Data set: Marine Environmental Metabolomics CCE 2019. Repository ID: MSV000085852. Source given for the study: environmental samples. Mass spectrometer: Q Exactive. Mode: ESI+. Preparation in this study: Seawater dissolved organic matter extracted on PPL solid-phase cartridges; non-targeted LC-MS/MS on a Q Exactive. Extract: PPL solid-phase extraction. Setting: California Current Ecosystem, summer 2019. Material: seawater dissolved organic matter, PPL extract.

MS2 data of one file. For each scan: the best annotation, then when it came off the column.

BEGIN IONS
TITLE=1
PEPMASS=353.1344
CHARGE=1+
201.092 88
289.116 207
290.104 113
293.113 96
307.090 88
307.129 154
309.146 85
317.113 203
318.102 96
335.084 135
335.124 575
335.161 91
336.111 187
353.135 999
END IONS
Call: Tentative composition C16H21N2O7+. (p = 0.60). Elutes at 1.73 min.
Assigned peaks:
  201.092 C13H13O2+
  289.116 C12H19NO7+•
  290.104 C15H16NO5+
  307.129 C15H19N2O5+
  309.146 C15H21N2O5+
  317.113 C16H17N2O5+
  335.124 C16H19N2O6+
  353.135 precursor

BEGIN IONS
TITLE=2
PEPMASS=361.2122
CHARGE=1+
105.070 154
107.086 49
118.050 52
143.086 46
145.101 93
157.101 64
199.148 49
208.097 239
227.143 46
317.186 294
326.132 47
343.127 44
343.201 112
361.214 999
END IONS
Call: C20H29N2O4+; most likely C20H28N2O4 as [M+H]+. No structure assigned. (p = 0.73). Elutes at 3.84 min.
Assigned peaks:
  105.070 C8H9+
  107.086 C8H11+
  118.050 C4H8NO3+
  143.086 C11H11+
  157.101 C12H13+
  199.148 C15H19+
  208.097 C11H14NO3+
  227.143 C16H19O+
  317.186 C18H25N2O3+
  361.214 precursor

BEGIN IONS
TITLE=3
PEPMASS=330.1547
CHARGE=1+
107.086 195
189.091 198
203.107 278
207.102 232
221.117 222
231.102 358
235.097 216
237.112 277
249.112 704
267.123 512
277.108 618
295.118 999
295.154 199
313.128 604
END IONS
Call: C15H24NO7+; most likely C15H20O7 as [M+NH4]+. No structure assigned. (p = 0.98). Elutes at 4.27 min.
Assigned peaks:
  107.086 C8H11+
  189.091 C12H13O2+
  203.107 C13H15O2+
  207.102 C12H15O3+
  221.117 C13H17O3+
  231.102 C14H15O3+
  235.097 C13H15O4+
  237.112 C13H17O4+
  249.112 C14H17O4+
  267.123 C14H19O5+
  277.108 C15H17O5+
  295.118 C15H19O6+

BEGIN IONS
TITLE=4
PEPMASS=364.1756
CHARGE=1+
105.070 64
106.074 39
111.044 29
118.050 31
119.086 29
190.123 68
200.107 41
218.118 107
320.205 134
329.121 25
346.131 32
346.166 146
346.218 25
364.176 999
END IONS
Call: The ion is C19H26NO6+. (p = 0.96). Elutes at 3.25 min.
Assigned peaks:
  105.070 C8H9+
  111.044 C6H7O2+
  118.050 C4H8NO3+
  119.086 C9H11+
  190.123 C12H16NO+
  200.107 C13H14NO+
  218.118 C13H16NO2+
  346.166 C19H24NO5+
  364.176 precursor

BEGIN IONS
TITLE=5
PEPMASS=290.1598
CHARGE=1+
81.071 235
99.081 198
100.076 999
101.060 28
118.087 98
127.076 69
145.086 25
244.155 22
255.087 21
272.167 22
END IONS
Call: C13H24NO6+; most likely C13H23NO6 as [M+H]+. No structure assigned. Class: Carboxylic acids and derivatives. (p = 0.75). Elutes at 3.24 min.
Assigned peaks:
  81.071 C6H9+
  99.081 C6H11O+
  100.076 C5H10NO+
  118.087 C5H12NO2+
  127.076 C7H11O2+

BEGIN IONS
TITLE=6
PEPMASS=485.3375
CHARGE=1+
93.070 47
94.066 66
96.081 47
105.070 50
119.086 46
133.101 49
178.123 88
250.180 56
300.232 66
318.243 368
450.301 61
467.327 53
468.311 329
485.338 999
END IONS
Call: The ion is C29H45N2O4+. (p = 0.99). Elutes at 4.49 min.
Assigned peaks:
  93.070 C7H9+
  94.066 C6H8N+
  96.081 C6H10N+
  105.070 C8H9+
  119.086 C9H11+
  178.123 C11H16NO+
  250.180 C15H24NO2+
  300.232 C20H30NO+
  318.243 C20H32NO2+
  450.301 C29H40NO3+
  467.327 C29H43N2O3+
  468.311 C29H42NO4+
  485.338 precursor

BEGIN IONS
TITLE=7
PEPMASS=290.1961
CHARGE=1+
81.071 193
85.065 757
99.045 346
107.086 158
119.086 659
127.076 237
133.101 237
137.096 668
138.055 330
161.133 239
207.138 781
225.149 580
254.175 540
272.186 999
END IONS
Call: The ion is C14H28NO5+. (p = 0.99). Elutes at 2.42 min.
Assigned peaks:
  81.071 C6H9+
  85.065 C5H9O+
  99.045 C5H7O2+
  107.086 C8H11+
  119.086 C9H11+
  127.076 C7H11O2+
  137.096 C9H13O+
  138.055 C7H8NO2+
  161.133 C12H17+
  207.138 C13H19O2+
  225.149 C13H21O3+
  254.175 C14H24NO3+
  272.186 C14H26NO4+

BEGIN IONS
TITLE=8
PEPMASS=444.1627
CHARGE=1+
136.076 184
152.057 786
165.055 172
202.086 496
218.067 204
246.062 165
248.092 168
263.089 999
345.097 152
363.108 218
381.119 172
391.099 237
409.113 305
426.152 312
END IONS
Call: C19H22N7O6+; most likely C19H21N7O6 as [M+H]+. No structure assigned. (p = 0.93). Elutes at 2.46 min.
Assigned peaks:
  136.076 C8H10NO+
  165.055 C9H9O3+
  202.086 C12H12NO2+
  263.089 C10H11N6O3+
  345.097 C16H15N3O6+•
  363.108 C17H13N7O3+•
  381.119 C17H15N7O4+•
  426.152 C19H20N7O5+

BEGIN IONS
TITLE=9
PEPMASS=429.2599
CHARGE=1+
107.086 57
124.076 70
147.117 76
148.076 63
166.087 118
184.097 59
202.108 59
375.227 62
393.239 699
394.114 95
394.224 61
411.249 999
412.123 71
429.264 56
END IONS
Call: C21H37N2O7+; most likely C21H36N2O7 as [M+H]+. No structure assigned. (p = 0.93). Elutes at 2.86 min.
Assigned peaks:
  107.086 C8H11+
  124.076 C7H10NO+
  147.117 C11H15+
  148.076 C9H10NO+
  166.087 C9H12NO2+
  184.097 C9H14NO3+
  202.108 C9H16NO4+
  393.239 C21H33N2O5+
  394.224 C21H32NO6+
  411.249 C21H35N2O6+
  429.264 precursor

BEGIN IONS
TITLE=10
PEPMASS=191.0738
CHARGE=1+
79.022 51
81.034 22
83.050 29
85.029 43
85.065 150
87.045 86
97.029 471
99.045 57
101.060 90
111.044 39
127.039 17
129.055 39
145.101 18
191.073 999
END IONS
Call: Formula only (level 4): ion C8H15O3S+; adduct uncertain. Elutes at 0.70 min.
Assigned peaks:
  79.022 C2H7OS+
  81.034 C5H5O+
  83.050 C5H7O+
  85.029 C4H5O2+
  85.065 C5H9O+
  87.045 C4H7O2+
  97.029 C5H5O2+
  99.045 C5H7O2+
  101.060 C5H9O2+
  111.044 C6H7O2+
  129.055 C6H9O3+
  191.073 precursor

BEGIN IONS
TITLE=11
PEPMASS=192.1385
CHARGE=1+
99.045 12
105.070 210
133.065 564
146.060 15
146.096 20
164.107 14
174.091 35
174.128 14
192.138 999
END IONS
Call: The ion is C12H18NO+. (p = 1.00). Elutes at 1.83 min.
Assigned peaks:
  105.070 C8H9+
  133.065 C9H9O+
  192.138 precursor
Chance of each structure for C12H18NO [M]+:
  (4-acetylphenyl)methyl-trimethylazanium, CC(=O)c1ccc(C[N+](C)(C)C)cc1 (0.45)
  not listed (0.55)

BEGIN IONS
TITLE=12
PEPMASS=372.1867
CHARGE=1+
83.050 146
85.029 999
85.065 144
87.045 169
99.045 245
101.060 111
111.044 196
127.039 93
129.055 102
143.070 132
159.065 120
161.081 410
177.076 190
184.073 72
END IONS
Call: C14H30NO10+; most likely C14H26O10 as [M+NH4]+. No structure assigned. Class: Organooxygen compounds. (p = 0.94). Elutes at 0.89 min.
Assigned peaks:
  83.050 C5H7O+
  85.029 C4H5O2+
  85.065 C5H9O+
  87.045 C4H7O2+
  99.045 C5H7O2+
  101.060 C5H9O2+
  111.044 C6H7O2+
  127.039 C6H7O3+
  129.055 C6H9O3+
  143.070 C7H11O3+
  159.065 C7H11O4+
  161.081 C7H13O4+
  177.076 C7H13O5+

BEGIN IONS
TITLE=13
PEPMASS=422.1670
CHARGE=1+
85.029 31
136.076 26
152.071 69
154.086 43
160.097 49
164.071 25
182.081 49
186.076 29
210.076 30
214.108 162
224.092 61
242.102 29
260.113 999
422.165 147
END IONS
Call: C17H28NO11+; most likely C17H27NO11 as [M+H]+. No structure assigned. (p = 0.85). Elutes at 1.01 min.
Assigned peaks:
  152.071 C8H10NO2+
  154.086 C8H12NO2+
  160.097 C7H14NO3+
  182.081 C9H12NO3+
  214.108 C10H16NO4+
  224.092 C11H14NO4+
  260.113 C11H18NO6+
  422.165 precursor

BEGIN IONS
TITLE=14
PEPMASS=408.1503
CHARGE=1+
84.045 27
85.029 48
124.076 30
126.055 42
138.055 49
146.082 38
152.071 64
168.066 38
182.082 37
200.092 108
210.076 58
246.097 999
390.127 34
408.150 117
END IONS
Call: C16H26NO11+; most likely C16H25NO11 as [M+H]+. No structure assigned. (p = 0.82). Elutes at 0.87 min.
Assigned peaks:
  85.029 C4H5O2+
  126.055 C6H8NO2+
  138.055 C7H8NO2+
  152.071 C8H10NO2+
  200.092 C9H14NO4+
  210.076 C10H12NO4+
  246.097 C10H16NO6+
  408.150 precursor

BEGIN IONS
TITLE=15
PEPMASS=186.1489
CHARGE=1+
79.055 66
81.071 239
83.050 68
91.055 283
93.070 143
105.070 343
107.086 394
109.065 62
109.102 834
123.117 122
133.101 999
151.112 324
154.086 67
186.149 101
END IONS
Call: The ion is C10H20NO2+. Possibly formed in the source. (p = 1.00). Elutes at 3.78 min.
Assigned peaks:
  79.055 C6H7+
  81.071 C6H9+
  83.050 C5H7O+
  91.055 C7H7+
  93.070 C7H9+
  105.070 C8H9+
  107.086 C8H11+
  109.065 C7H9O+
  109.102 C8H13+
  123.117 C9H15+
  151.112 C10H15O+
  186.149 precursor

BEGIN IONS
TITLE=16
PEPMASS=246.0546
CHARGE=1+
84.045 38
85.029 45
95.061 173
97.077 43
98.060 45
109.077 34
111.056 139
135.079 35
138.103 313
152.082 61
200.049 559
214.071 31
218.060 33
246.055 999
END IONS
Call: Tentative composition C8H12N3O4S+. (p = 0.89). Elutes at 1.30 min.
Assigned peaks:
  84.045 C4H6NO+
  85.029 C4H5O2+
  95.061 C5H7N2+
  97.077 C5H9N2+
  98.060 C5H8NO+
  109.077 C6H9N2+
  111.056 C5H7N2O+
  138.103 C7H12N3+
  152.082 C7H10N3O+
  200.049 C7H10N3O2S+
  218.060 C7H12N3O3S+
  246.055 precursor

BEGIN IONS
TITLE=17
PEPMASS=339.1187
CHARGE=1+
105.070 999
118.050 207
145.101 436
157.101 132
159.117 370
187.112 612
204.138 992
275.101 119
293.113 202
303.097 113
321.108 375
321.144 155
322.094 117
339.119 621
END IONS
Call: C15H19N2O7+; most likely C15H18N2O7 as [M+H]+. No structure assigned. (p = 0.84). Elutes at 1.36 min.
Assigned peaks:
  105.070 C8H9+
  118.050 C4H8NO3+
  157.101 C12H13+
  159.117 C12H15+
  187.112 C13H15O+
  204.138 C13H18NO+
  275.101 C11H17NO7+•
  321.108 C15H17N2O6+
  322.094 C15H16NO7+
  339.119 precursor

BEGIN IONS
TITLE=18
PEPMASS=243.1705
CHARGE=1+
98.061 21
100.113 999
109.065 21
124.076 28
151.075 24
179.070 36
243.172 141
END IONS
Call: C12H23N2O3+; most likely C12H22N2O3 as [M+H]+. No structure assigned. (p = 0.96). Elutes at 2.27 min.
Assigned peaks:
  100.113 C6H14N+
  243.172 precursor

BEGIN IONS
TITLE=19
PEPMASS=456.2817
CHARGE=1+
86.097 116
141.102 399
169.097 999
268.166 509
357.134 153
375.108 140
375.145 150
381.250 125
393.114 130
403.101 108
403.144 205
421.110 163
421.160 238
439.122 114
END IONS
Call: C21H38N5O6+; most likely C21H37N5O6 as [M+H]+. No structure assigned. (p = 0.98). Elutes at 3.45 min.
Assigned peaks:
  86.097 C5H12N+
  141.102 C7H13N2O+
  169.097 C8H13N2O2+
  268.166 C13H22N3O3+
  381.250 C19H33N4O4+

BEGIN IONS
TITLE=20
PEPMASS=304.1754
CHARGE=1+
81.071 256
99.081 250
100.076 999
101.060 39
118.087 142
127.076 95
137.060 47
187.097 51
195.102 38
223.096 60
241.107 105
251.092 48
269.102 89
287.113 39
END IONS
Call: The ion is C14H26NO6+. (p = 0.93). Elutes at 4.11 min.
Assigned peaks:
  81.071 C6H9+
  99.081 C6H11O+
  100.076 C5H10NO+
  118.087 C5H12NO2+
  127.076 C7H11O2+
  137.060 C8H9O2+
  187.097 C9H15O4+
  223.096 C12H15O4+
  241.107 C12H17O5+

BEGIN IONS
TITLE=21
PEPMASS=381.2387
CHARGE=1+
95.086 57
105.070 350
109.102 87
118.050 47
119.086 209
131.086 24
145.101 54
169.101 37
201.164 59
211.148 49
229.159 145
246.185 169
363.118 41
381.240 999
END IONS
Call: Tentative composition C20H33N2O5+. Another ion of the same compound would help confirm this. (p = 0.75). Elutes at 0.69 min.
Assigned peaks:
  95.086 C7H11+
  105.070 C8H9+
  109.102 C8H13+
  118.050 C4H8NO3+
  119.086 C9H11+
  131.086 C10H11+
  169.101 C13H13+
  201.164 C15H21+
  229.159 C16H21O+
  246.185 C16H24NO+
  381.240 precursor

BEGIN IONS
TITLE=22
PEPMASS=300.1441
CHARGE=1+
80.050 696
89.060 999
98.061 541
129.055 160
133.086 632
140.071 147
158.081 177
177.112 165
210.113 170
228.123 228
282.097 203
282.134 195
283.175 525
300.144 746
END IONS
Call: The ion is C14H22NO6+. (p = 0.98). Elutes at 2.43 min.
Assigned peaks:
  80.050 C5H6N+
  89.060 C4H9O2+
  98.061 C5H8NO+
  129.055 C6H9O3+
  140.071 C7H10NO2+
  158.081 C7H12NO3+
  177.112 C8H17O4+
  210.113 C11H16NO3+
  228.123 C11H18NO4+
  300.144 precursor

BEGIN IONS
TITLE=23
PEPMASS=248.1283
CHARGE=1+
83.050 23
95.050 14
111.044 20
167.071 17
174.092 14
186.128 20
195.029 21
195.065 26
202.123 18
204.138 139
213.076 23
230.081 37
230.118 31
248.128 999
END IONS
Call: The ion is C14H18NO3+. (p = 0.99). Elutes at 1.12 min.
Assigned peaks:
  83.050 C5H7O+
  95.050 C6H7O+
  111.044 C6H7O2+
  167.071 C9H11O3+
  174.092 C11H12NO+
  186.128 C13H16N+
  202.123 C13H16NO+
  204.138 C13H18NO+
  230.118 C14H16NO2+
  248.128 precursor

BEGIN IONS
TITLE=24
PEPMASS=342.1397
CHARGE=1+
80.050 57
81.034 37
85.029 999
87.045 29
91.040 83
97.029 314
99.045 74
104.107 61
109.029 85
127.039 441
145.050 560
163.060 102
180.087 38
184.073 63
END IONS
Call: C12H24NO10+; most likely C12H20O10 as [M+NH4]+. No structure assigned. (p = 0.98). Elutes at 0.74 min.
Assigned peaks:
  85.029 C4H5O2+
  91.040 C3H7O3+
  97.029 C5H5O2+
  99.045 C5H7O2+
  109.029 C6H5O2+
  127.039 C6H7O3+
  145.050 C6H9O4+
  163.060 C6H11O5+

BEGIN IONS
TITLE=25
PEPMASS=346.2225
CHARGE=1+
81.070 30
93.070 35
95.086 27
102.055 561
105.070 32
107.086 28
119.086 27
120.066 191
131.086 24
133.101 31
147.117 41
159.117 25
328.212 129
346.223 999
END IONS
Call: C17H32NO6+; most likely C17H31NO6 as [M+H]+. No structure assigned. (p = 0.75). Elutes at 4.28 min.
Assigned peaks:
  81.070 C6H9+
  93.070 C7H9+
  95.086 C7H11+
  102.055 C4H8NO2+
  105.070 C8H9+
  107.086 C8H11+
  119.086 C9H11+
  120.066 C4H10NO3+
  131.086 C10H11+
  147.117 C11H15+
  159.117 C12H15+
  346.223 precursor

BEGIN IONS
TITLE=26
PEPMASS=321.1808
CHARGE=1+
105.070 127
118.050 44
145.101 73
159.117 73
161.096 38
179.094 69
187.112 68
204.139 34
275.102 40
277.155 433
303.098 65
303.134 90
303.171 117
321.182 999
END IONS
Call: Tentative composition C17H25N2O4+. (p = 0.88). Elutes at 2.05 min.
Assigned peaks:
  105.070 C8H9+
  118.050 C4H8NO3+
  159.117 C12H15+
  161.096 C11H13O+
  179.094 C10H13NO2+•
  187.112 C13H15O+
  204.139 C13H18NO+
  277.155 C15H21N2O3+
  303.171 C17H23N2O3+
  321.182 precursor

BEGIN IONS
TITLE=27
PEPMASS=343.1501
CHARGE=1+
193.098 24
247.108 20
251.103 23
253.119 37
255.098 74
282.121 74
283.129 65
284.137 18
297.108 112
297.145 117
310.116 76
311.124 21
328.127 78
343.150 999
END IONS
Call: C15H23N2O7+; most likely C15H22N2O7 as [M+H]+. No structure assigned. Class: Carboxylic acids and derivatives. (p = 1.00). Elutes at 1.33 min.
Assigned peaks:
  193.098 C10H13N2O2+
  247.108 C13H15N2O3+
  253.119 C12H17N2O4+
  255.098 C11H15N2O5+
  282.121 C13H18N2O5+•
  283.129 C13H19N2O5+
  284.137 C13H20N2O5+•
  297.108 C13H17N2O6+
  297.145 C14H21N2O5+
  310.116 C14H18N2O6+•
  311.124 C14H19N2O6+
  328.127 C14H20N2O7+•
  343.150 precursor

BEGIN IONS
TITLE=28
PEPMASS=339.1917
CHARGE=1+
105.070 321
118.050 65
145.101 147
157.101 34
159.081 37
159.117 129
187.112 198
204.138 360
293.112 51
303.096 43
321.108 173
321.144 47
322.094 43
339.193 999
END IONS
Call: Formula only (level 4): C17H26N2O5, [M+H]+. Elutes at 1.32 min.
Assigned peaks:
  105.070 C8H9+
  118.050 C4H8NO3+
  157.101 C12H13+
  159.081 C11H11O+
  159.117 C12H15+
  187.112 C13H15O+
  204.138 C13H18NO+
  339.193 precursor

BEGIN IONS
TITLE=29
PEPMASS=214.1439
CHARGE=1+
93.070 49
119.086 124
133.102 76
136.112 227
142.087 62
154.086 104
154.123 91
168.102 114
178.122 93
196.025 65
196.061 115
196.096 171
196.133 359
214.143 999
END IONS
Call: The ion is C11H20NO3+. (p = 1.00). Elutes at 2.36 min.
Assigned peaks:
  93.070 C7H9+
  119.086 C9H11+
  136.112 C9H14N+
  142.087 C7H12NO2+
  154.086 C8H12NO2+
  154.123 C9H16NO+
  168.102 C9H14NO2+
  178.122 C11H16NO+
  196.133 C11H18NO2+
  214.143 precursor

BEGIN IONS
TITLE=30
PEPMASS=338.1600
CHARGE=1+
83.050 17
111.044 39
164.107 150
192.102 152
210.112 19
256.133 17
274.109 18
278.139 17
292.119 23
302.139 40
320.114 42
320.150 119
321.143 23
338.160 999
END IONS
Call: The ion is C17H24NO6+. (p = 0.98). Elutes at 3.20 min.
Assigned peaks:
  83.050 C5H7O+
  111.044 C6H7O2+
  164.107 C10H14NO+
  192.102 C11H14NO2+
  210.112 C11H16NO3+
  274.109 C15H16NO4+
  278.139 C15H20NO4+
  292.119 C15H18NO5+
  302.139 C17H20NO4+
  320.150 C17H22NO5+
  338.160 precursor
